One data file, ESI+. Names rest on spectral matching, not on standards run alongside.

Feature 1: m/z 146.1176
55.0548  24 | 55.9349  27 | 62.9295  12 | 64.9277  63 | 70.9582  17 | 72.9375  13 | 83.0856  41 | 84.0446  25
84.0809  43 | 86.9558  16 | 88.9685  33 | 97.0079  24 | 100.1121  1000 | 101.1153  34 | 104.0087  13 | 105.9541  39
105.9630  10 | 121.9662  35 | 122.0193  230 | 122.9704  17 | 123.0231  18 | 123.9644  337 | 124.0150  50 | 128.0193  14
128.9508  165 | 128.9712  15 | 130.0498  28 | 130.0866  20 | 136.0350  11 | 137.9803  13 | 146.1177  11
Ion formula C7H16NO2+; adduct and structure open. Likely class: Carboxylic acids and derivatives. Retention 42 s.
Peaks:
- m/z 83.0856 C6H11+
- m/z 84.0809 C5H10N+
- m/z 100.1121 C6H14N+
- m/z 146.1177 C7H16NO2+ (precursor)

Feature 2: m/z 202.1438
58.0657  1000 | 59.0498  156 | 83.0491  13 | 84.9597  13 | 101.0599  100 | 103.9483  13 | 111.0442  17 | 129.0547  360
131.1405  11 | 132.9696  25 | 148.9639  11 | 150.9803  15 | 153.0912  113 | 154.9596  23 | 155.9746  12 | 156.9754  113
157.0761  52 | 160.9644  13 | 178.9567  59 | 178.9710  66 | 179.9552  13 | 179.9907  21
Ion formula C10H20NO3+; adduct and structure open. Retention 60 s.
Peaks:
- m/z 58.0657 C3H8N+
- m/z 59.0498 C3H7O+
- m/z 101.0599 C5H9O2+
- m/z 129.0547 C6H9O3+
- m/z 153.0912 C9H13O2+

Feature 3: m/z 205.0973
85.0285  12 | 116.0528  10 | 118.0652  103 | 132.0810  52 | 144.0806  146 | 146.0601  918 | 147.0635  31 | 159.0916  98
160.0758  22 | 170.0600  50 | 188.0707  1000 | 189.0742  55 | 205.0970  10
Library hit: Tryptophan; C11H12N2O2; [M+H]+; NC(Cc1c[nH]c2ccccc12)C(=O)O. Ambiguous: O=C(O)CNCc1c[nH]c2ccccc12 fits too. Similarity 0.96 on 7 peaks. Retention 50 s.
Peaks:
- m/z 118.0652 C8H8N+
- m/z 132.0810 C9H10N+
- m/z 144.0806 C10H10N+
- m/z 146.0601 C9H8NO+
- m/z 159.0916 C10H11N2+
- m/z 160.0758 C10H10NO+
- m/z 170.0600 C11H8NO+
- m/z 188.0707 C11H10NO2+
- m/z 205.0970 C11H13N2O2+ (precursor)

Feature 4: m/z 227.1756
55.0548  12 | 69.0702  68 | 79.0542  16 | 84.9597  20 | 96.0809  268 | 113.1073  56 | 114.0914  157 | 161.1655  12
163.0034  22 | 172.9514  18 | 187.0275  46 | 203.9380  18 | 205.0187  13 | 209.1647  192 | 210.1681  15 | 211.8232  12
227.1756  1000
Ion formula C12H23N2O2+; adduct and structure open. Retention 47 s.
Peaks:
- m/z 55.0548 C4H7+
- m/z 69.0702 C5H9+
- m/z 79.0542 C6H7+
- m/z 96.0809 C6H10N+
- m/z 113.1073 C6H13N2+
- m/z 114.0914 C6H12NO+
- m/z 161.1655 C8H21N2O+
- m/z 209.1647 C12H21N2O+
- m/z 227.1756 C12H23N2O2+ (precursor)

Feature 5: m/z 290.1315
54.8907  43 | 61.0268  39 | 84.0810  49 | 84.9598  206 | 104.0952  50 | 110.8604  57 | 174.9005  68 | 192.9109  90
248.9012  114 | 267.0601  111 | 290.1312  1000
No annotation. Retention 72 s.

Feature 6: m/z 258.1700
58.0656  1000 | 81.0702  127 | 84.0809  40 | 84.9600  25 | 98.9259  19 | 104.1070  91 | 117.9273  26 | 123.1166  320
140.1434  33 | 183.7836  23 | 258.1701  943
Likely formula C13H23NO4 ([M+H]+, ion C13H24NO4+). Retention 46 s.
Candidates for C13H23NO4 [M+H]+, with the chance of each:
- 4-oxo-4-(2,2,6,6-tetramethylpiperidin-4-yl)oxybutanoic acid, CC1(C)CC(OC(=O)CCC(=O)O)CC(C)(C)N1: 0.39
- COC(=O)CC(=O)OC1CC(C)(C)NC(C)(C)C1: 0.07
- something else: 0.54
Peaks:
- m/z 58.0656 C3H8N+
- m/z 81.0702 C6H9+
- m/z 84.0809 C5H10N+
- m/z 104.1070 C5H14NO+
- m/z 123.1166 C9H15+
- m/z 258.1701 C13H24NO4+ (precursor)

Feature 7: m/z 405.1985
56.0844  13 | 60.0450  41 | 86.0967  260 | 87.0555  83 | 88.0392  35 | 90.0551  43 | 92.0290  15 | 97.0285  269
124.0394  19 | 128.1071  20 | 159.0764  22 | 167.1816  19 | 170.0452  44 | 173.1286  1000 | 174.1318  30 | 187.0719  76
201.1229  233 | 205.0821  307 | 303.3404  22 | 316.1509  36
Likely formula C16H28N4O8 ([M+H]+, ion C16H29N4O8+). Retention 42 s.
Candidates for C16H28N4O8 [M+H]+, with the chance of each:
- CC(C)CC(NC(=O)C(N)CO)C(=O)NC(CC(=O)O)C(=O)NC(C)C(=O)O (in silico): 0.17
- something else: 0.83
Peaks:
- m/z 60.0450 C2H6NO+
- m/z 86.0967 C5H12N+
- m/z 87.0555 C3H7N2O+
- m/z 90.0551 C3H8NO2+
- m/z 97.0285 C5H5O2+
- m/z 170.0452 C7H8NO4+
- m/z 173.1286 C8H17N2O2+
- m/z 187.0719 C7H11N2O4+
- m/z 201.1229 C9H17N2O3+
- m/z 205.0821 C7H13N2O5+

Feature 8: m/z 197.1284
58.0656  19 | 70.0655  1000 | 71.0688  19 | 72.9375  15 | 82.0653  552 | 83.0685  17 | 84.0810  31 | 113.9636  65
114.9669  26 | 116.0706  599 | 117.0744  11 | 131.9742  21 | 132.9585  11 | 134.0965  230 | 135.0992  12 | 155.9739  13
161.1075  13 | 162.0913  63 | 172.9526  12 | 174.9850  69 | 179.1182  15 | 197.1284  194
Ion formula C10H17N2O2+; adduct and structure open. Retention 56 s.
Peaks:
- m/z 70.0655 C4H8N+
- m/z 82.0653 C5H8N+
- m/z 116.0706 C5H10NO2+
- m/z 134.0965 C9H12N+
- m/z 162.0913 C10H12NO+
- m/z 197.1284 C10H17N2O2+ (precursor)

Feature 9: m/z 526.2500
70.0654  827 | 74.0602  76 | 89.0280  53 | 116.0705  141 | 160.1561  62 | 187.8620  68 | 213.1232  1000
Ion formula C23H36N5O9+; adduct and structure open. Retention 84 s.
Peaks:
- m/z 70.0654 C4H8N+
- m/z 74.0602 C3H8NO+
- m/z 116.0705 C5H10NO2+
- m/z 160.1561 C6H18N5+
- m/z 213.1232 C10H17N2O3+

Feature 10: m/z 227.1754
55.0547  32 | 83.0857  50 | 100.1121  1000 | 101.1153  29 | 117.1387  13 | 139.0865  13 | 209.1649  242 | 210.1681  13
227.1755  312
Ion formula C12H23N2O2+; adduct and structure open. Retention 77 s.
Peaks:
- m/z 83.0857 C6H11+
- m/z 100.1121 C6H14N+
- m/z 209.1649 C12H21N2O+
- m/z 227.1755 C12H23N2O2+ (precursor)

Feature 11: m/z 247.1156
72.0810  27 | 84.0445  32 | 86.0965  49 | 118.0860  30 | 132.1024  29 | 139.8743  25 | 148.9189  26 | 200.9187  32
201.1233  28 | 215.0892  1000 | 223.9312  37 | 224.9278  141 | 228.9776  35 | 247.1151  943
Unassigned. Retention 39 s.

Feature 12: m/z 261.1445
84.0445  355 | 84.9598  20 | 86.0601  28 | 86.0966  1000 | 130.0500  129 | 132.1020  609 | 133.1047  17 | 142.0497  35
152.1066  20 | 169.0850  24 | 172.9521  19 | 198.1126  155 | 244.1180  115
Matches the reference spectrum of gamma-Glutamylleucine. Formula C11H20N2O5, ion [M+H]+, structure CC(C)CC(NC(=O)CCC(N)C(=O)O)C(=O)O. Isomers are not excluded. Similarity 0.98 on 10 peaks. Retention 62 s.
Peaks:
- m/z 84.0445 C4H6NO+
- m/z 86.0601 C4H8NO+
- m/z 86.0966 C5H12N+
- m/z 130.0500 C5H8NO3+
- m/z 132.1020 C6H14NO2+
- m/z 142.0497 C6H8NO3+
- m/z 152.1066 C9H14NO+
- m/z 169.0850 C9H13O3+
- m/z 198.1126 C10H16NO3+
- m/z 244.1180 C11H18NO5+

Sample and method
Sample origin: Mus musculus
Acquired on: Q Exactive
Sample metadata: health: healthy; method: C18 reverse phase, positive mode, Q Exactive; treatment: control (no sleep deprivation); strain: C57BL/6N; extract: methanol-water (4:1); material: serum
Project: ONR Primary - plasma
